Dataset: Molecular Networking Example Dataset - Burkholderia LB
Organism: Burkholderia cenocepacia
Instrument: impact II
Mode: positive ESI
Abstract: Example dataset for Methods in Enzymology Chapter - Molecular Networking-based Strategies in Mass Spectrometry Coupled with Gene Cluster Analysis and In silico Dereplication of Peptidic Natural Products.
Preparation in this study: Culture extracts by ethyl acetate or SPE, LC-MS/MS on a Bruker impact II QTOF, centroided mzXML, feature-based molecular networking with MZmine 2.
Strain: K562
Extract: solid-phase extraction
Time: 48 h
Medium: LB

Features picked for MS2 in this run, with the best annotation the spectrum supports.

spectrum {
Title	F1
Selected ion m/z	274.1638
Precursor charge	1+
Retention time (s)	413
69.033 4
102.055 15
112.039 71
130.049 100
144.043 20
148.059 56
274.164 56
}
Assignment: C13H24NO5+; most likely C13H23NO5 as [M+H]+. No structure assigned. Likely class: Carboxylic acids and derivatives. (p = 0.97).
Annotated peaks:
m/z 274.164 C13H24NO5+ precursor
m/z 148.059 C5H10NO4+
m/z 144.043 C9H6NO+
m/z 130.049 C5H8NO3+
m/z 112.039 C5H6NO2+
m/z 102.055 C4H8NO2+
Ranked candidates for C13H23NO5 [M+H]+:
Glu-C8:0, CCCCCCCC(=O)NC(CCC(=O)O)C(=O)O 17%
other 83%

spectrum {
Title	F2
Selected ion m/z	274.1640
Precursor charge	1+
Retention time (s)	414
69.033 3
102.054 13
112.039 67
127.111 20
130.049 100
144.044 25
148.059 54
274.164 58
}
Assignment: C13H24NO5+; most likely C13H23NO5 as [M+H]+. No structure assigned. (p = 0.97).
Annotated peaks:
m/z 274.164 C13H24NO5+ precursor
m/z 148.059 C5H10NO4+
m/z 144.044 C9H6NO+
m/z 130.049 C5H8NO3+
m/z 127.111 C8H15O+
m/z 112.039 C5H6NO2+
m/z 102.054 C4H8NO2+
Ranked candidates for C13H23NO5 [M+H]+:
Glu-C8:0, CCCCCCCC(=O)NC(CCC(=O)O)C(=O)O 17%
other 83%

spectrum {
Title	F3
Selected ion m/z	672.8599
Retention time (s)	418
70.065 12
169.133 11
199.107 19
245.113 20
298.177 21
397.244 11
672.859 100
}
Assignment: Unknown.

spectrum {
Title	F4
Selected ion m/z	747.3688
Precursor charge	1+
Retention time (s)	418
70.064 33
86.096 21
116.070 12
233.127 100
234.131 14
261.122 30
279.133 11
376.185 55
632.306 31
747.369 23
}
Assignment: C39H51N6O9+; most likely C39H50N6O9 as [M+H]+. No structure assigned. Likely class: Polypeptides. (p = 0.99).
Annotated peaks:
m/z 747.369 C39H51N6O9+ precursor
m/z 632.306 C34H42N5O7+
m/z 261.122 C14H17N2O3+
m/z 233.127 C13H17N2O2+
m/z 116.070 C5H10NO2+
m/z 86.096 C5H12N+
m/z 70.064 C4H8N+
Ranked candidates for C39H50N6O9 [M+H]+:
CC(C)CC(NC(=O)C(Cc1ccccc1)NC(=O)C1CCC(=O)N1)C(=O)N1CCCC1C(=O)NC(Cc1ccc(O)cc1)C(=O)N1CCCC1C(=O)O (in silico) 16%
other 84%

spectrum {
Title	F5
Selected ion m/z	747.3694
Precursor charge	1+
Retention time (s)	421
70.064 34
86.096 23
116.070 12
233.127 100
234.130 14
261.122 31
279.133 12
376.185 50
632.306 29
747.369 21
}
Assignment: C39H51N6O9+; most likely C39H50N6O9 as [M+H]+. No structure assigned. Likely class: Polypeptides. (p = 0.96).
Annotated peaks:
m/z 747.369 C39H51N6O9+ precursor
m/z 632.306 C34H42N5O7+
m/z 261.122 C14H17N2O3+
m/z 233.127 C13H17N2O2+
m/z 116.070 C5H10NO2+
m/z 86.096 C5H12N+
m/z 70.064 C4H8N+
Ranked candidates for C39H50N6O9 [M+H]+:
CC(C)CC(NC(=O)C(Cc1ccccc1)NC(=O)C1CCC(=O)N1)C(=O)N1CCCC1C(=O)NC(Cc1ccc(O)cc1)C(=O)N1CCCC1C(=O)O (in silico) 18%
other 82%

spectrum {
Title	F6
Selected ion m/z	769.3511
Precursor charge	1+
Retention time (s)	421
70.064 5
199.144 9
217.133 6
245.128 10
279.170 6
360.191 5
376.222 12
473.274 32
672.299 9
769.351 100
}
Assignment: C39H50N6NaO9+; most likely C39H50N6O9 as [M+Na]+. No structure assigned. Likely class: Polypeptides. This ion alone may not settle the call. (p = 0.91).
Annotated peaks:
m/z 769.351 C39H50N6NaO9+ precursor
m/z 217.133 C13H17N2O+
m/z 70.064 C4H8N+

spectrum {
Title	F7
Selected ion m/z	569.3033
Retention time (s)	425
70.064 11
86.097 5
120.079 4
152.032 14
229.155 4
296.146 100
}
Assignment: Not annotated.

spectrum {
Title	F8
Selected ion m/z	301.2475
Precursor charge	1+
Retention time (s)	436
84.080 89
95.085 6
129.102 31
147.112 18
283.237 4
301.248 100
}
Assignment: [M+H]+ of C16H32N2O3. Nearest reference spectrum Lys-C10:0, CCCCCCCCCC(=O)NC(CCCCN)C(=O)O; the fit is partial, so an isomer is as likely. The isomer C10:0 N-Acyl Lysine (CCCCCCCCCC(=O)NCCCCC(N)C(=O)O) fits about as well.
Annotated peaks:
m/z 301.248 C16H33N2O3+ precursor
m/z 283.237 C16H31N2O2+
m/z 147.112 C6H15N2O2+
m/z 129.102 C6H13N2O+
m/z 95.085 C7H11+
m/z 84.080 C5H10N+

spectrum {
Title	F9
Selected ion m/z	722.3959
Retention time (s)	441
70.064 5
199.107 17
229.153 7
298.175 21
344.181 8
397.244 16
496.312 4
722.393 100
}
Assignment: No annotation.

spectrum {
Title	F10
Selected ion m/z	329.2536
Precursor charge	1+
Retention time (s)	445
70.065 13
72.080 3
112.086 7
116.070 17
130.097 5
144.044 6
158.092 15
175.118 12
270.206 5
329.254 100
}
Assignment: C16H33N4O3+; most likely C16H32N4O3 as [M+H]+. No structure assigned. Likely class: Carboxylic acids and derivatives. (p = 0.99).
Annotated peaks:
m/z 329.254 C16H33N4O3+ precursor
m/z 270.206 C15H28NO3+
m/z 175.118 C6H15N4O2+
m/z 158.092 C6H12N3O2+
m/z 144.044 C9H6NO+
m/z 130.097 C5H12N3O+
m/z 116.070 C5H10NO2+
m/z 112.086 C5H10N3+
m/z 72.080 C4H10N+
m/z 70.065 C4H8N+

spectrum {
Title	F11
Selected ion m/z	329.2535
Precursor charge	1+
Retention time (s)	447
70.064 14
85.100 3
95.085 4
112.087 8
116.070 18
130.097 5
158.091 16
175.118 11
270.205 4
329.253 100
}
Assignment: C16H33N4O3+; most likely C16H32N4O3 as [M+H]+. No structure assigned. Likely class: Carboxylic acids and derivatives. (p = 0.99).
Annotated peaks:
m/z 329.253 C16H33N4O3+ precursor
m/z 270.205 C15H28NO3+
m/z 175.118 C6H15N4O2+
m/z 158.091 C6H12N3O2+
m/z 130.097 C5H12N3O+
m/z 116.070 C5H10NO2+
m/z 112.087 C5H10N3+
m/z 95.085 C7H11+
m/z 85.100 C6H13+
m/z 70.064 C4H8N+

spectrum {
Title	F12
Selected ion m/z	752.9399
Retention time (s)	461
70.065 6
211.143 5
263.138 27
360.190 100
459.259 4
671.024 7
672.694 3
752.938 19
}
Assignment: No confident match or formula.

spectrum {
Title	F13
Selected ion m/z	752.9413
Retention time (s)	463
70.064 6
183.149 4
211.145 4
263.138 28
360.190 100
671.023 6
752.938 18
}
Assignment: Not annotated.

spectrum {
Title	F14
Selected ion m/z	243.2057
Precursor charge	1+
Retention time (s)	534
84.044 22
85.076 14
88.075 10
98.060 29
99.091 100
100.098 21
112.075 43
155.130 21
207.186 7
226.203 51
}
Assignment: Composition C13H27N2O2+; not identified further. This ion alone may not settle the call. (p = 0.95).
Annotated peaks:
m/z 207.186 C13H23N2+
m/z 112.075 C6H10NO+
m/z 99.091 C5H11N2+
m/z 98.060 C5H8NO+
m/z 88.075 C4H10NO+
m/z 85.076 C4H9N2+
m/z 84.044 C4H6NO+

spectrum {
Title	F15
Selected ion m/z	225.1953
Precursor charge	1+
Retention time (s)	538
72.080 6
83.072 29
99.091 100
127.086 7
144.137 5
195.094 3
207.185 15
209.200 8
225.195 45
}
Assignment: Composition C13H25N2O+; not identified further. (p = 0.98).
Annotated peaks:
m/z 225.195 C13H25N2O+ precursor
m/z 207.185 C13H23N2+
m/z 144.137 C8H18NO+
m/z 127.086 C6H11N2O+
m/z 99.091 C5H11N2+
m/z 72.080 C4H10N+

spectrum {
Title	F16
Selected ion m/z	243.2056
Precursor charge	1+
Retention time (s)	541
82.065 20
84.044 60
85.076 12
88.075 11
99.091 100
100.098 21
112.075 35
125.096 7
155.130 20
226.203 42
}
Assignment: Composition C13H27N2O2+; not identified further. This ion alone may not settle the call. (p = 0.95).
Annotated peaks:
m/z 125.096 C8H13O+
m/z 112.075 C6H10NO+
m/z 99.091 C5H11N2+
m/z 88.075 C4H10NO+
m/z 85.076 C4H9N2+
m/z 84.044 C4H6NO+
m/z 82.065 C5H8N+

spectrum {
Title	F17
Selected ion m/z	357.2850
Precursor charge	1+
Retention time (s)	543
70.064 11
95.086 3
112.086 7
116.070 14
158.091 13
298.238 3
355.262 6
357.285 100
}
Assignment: C18H37N4O3+; most likely C18H36N4O3 as [M+H]+. No structure assigned. (p = 0.97).
Annotated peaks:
m/z 357.285 C18H37N4O3+ precursor
m/z 298.238 C17H32NO3+
m/z 158.091 C6H12N3O2+
m/z 116.070 C5H10NO2+
m/z 112.086 C5H10N3+
m/z 95.086 C7H11+
m/z 70.064 C4H8N+

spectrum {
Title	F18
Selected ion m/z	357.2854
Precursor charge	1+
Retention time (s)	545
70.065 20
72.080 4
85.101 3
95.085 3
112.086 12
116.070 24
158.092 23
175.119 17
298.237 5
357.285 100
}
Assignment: [M+H]+ of C18H36N4O3. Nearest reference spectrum Arg-C12:0, CCCCCCCCCCCC(=O)NC(CCCN=C(N)N)C(=O)O; the fit is partial, so an isomer is as likely. Chain, branch and double-bond positions are not determined. Compound class: Organic acids and derivatives > Carboxylic acids and derivatives.
Annotated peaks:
m/z 357.285 C18H37N4O3+ precursor
m/z 298.237 C17H32NO3+
m/z 175.119 C6H15N4O2+
m/z 158.092 C6H12N3O2+
m/z 116.070 C5H10NO2+
m/z 112.086 C5H10N3+
m/z 95.085 C7H11+
m/z 85.101 C6H13+
m/z 72.080 C4H10N+
m/z 70.065 C4H8N+

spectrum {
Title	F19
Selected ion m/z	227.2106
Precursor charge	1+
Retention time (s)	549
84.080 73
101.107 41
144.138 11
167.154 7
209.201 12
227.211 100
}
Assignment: Composition C13H27N2O+; not identified further. (p = 1.00).
Annotated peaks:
m/z 227.211 C13H27N2O+ precursor
m/z 209.201 C13H25N2+
m/z 167.154 C10H19N2+
m/z 144.138 C8H18NO+
m/z 101.107 C5H13N2+
m/z 84.080 C5H10N+

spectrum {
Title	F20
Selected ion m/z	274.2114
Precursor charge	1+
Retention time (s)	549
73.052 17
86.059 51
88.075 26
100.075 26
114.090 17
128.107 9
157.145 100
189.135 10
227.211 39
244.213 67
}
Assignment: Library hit: Fragin; C13H27N3O3; [M+H]+; CCCCCCCC(=O)NCC(C(C)C)[N+]([O-])=NO. Belongs to Organonitrogen compounds.
Annotated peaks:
m/z 128.107 C7H14NO+
m/z 114.090 C6H12NO+
m/z 100.075 C5H10NO+
m/z 88.075 C4H10NO+
m/z 86.059 C4H8NO+

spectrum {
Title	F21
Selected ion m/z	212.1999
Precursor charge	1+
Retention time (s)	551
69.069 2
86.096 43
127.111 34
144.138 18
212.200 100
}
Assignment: C13H26NO+; most likely C13H25NO as [M+H]+. No structure assigned. (p = 0.93).
Annotated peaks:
m/z 212.200 C13H26NO+ precursor
m/z 144.138 C8H18NO+
m/z 127.111 C8H15O+
m/z 86.096 C5H12N+
m/z 69.069 C5H9+
Ranked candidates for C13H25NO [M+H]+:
8-(cyclopentylamino)octan-2-one, CC(=O)CCCCCCNC1CCCC1 43%
N-cyclopentyloctanamide, CCCCCCCC(=O)NC1CCCC1 5%
other 52%

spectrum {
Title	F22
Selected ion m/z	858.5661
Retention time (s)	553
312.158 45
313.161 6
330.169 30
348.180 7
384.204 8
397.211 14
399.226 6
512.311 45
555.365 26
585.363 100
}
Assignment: No confident match or formula.

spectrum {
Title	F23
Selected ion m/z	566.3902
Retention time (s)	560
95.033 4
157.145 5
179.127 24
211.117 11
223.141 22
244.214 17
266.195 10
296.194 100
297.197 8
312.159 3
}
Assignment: No annotation.

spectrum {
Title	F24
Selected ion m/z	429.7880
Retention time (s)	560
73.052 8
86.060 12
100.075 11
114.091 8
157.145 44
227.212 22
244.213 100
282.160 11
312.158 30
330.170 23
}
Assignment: No annotation.

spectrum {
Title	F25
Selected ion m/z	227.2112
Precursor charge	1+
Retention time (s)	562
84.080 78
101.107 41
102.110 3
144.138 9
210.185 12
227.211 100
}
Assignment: Composition C13H27N2O+; not identified further. (p = 1.00).
Annotated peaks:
m/z 227.211 C13H27N2O+ precursor
m/z 210.185 C13H24NO+
m/z 144.138 C8H18NO+
m/z 101.107 C5H13N2+
m/z 84.080 C5H10N+

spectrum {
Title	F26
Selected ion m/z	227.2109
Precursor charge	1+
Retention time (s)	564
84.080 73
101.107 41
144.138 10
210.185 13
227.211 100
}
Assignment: C13H27N2O+; most likely C13H26N2O as [M+H]+. No structure assigned. (p = 0.97).
Annotated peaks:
m/z 227.211 C13H27N2O+ precursor
m/z 210.185 C13H24NO+
m/z 144.138 C8H18NO+
m/z 101.107 C5H13N2+
m/z 84.080 C5H10N+
Ranked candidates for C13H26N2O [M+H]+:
N-(pyrrolidin-2-ylmethyl)octanamide, CCCCCCCC(=O)NCC1CCCN1 13%
other 87%

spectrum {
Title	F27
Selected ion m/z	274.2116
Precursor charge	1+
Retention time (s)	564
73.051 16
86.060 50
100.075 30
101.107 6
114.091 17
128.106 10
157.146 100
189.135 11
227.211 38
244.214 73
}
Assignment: [M+H]+ of C13H27N3O3. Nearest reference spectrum Fragin, CCCCCCCC(=O)NCC(C(C)C)[N+]([O-])=NO; the fit is partial, so an isomer is as likely.
Annotated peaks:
m/z 128.106 C7H14NO+
m/z 114.091 C6H12NO+
m/z 101.107 C5H13N2+
m/z 100.075 C5H10NO+
m/z 86.060 C4H8NO+

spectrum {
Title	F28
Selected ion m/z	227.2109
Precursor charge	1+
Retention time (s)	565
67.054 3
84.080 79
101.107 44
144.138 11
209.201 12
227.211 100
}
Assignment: Composition C13H27N2O+; not identified further. (p = 1.00).
Annotated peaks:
m/z 227.211 C13H27N2O+ precursor
m/z 209.201 C13H25N2+
m/z 144.138 C8H18NO+
m/z 101.107 C5H13N2+
m/z 84.080 C5H10N+

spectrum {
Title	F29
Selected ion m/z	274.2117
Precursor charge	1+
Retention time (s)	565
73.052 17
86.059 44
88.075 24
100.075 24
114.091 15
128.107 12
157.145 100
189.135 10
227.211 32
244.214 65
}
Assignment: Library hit: Fragin; C13H27N3O3; [M+H]+; CCCCCCCC(=O)NCC(C(C)C)[N+]([O-])=NO. Belongs to Organonitrogen compounds.
Annotated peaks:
m/z 128.107 C7H14NO+
m/z 114.091 C6H12NO+
m/z 100.075 C5H10NO+
m/z 88.075 C4H10NO+
m/z 86.059 C4H8NO+

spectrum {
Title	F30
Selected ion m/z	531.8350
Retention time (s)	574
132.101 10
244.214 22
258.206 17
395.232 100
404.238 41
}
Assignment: No annotation.

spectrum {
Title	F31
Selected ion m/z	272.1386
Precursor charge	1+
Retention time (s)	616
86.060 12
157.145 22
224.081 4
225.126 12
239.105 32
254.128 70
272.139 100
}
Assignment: C15H18N3O2+; most likely C15H17N3O2 as [M+H]+. No structure assigned. (p = 0.93).
Annotated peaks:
m/z 272.139 C15H18N3O2+ precursor
m/z 254.128 C15H16N3O+
m/z 224.081 C13H10N3O+
m/z 86.060 C4H8NO+

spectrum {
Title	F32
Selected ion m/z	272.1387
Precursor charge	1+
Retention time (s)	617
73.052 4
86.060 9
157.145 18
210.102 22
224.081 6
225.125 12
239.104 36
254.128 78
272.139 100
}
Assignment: C15H18N3O2+; most likely C15H17N3O2 as [M+H]+. No structure assigned. (p = 0.95).
Annotated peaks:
m/z 272.139 C15H18N3O2+ precursor
m/z 254.128 C15H16N3O+
m/z 224.081 C13H10N3O+
m/z 210.102 C13H12N3+
m/z 86.060 C4H8NO+

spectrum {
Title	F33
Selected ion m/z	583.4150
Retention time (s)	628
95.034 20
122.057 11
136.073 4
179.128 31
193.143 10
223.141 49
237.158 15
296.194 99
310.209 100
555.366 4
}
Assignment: Unassigned.

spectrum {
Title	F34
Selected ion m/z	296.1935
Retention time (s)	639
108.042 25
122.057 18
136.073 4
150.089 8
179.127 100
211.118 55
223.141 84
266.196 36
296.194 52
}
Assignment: No annotation.

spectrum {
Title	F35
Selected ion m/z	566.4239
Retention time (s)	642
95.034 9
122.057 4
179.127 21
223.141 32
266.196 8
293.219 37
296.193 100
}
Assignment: Not annotated.

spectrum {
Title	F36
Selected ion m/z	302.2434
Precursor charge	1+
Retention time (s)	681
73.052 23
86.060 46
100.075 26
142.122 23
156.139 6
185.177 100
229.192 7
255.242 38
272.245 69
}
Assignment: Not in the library, but it fragments like Fragin (CCCCCCCC(=O)NCC(C(C)C)[N+]([O-])=NO) offset by +28.0313 = +C2H4. Ion C15H32N3O3+, neutral C15H31N3O3. Reads as C2H4 more (chain two carbons longer, or two methyls). The scaffold is a hypothesis.
Annotated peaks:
m/z 229.192 C12H25N2O2+
m/z 156.139 C9H18NO+
m/z 142.122 C8H16NO+
m/z 100.075 C5H10NO+
m/z 86.060 C4H8NO+

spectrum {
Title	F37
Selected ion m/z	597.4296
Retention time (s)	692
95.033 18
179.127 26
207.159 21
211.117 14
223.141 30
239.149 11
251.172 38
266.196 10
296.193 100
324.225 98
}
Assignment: No confident match or formula.

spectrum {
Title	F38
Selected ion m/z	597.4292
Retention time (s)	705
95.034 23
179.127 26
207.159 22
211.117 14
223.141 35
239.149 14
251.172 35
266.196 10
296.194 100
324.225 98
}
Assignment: No confident match or formula.
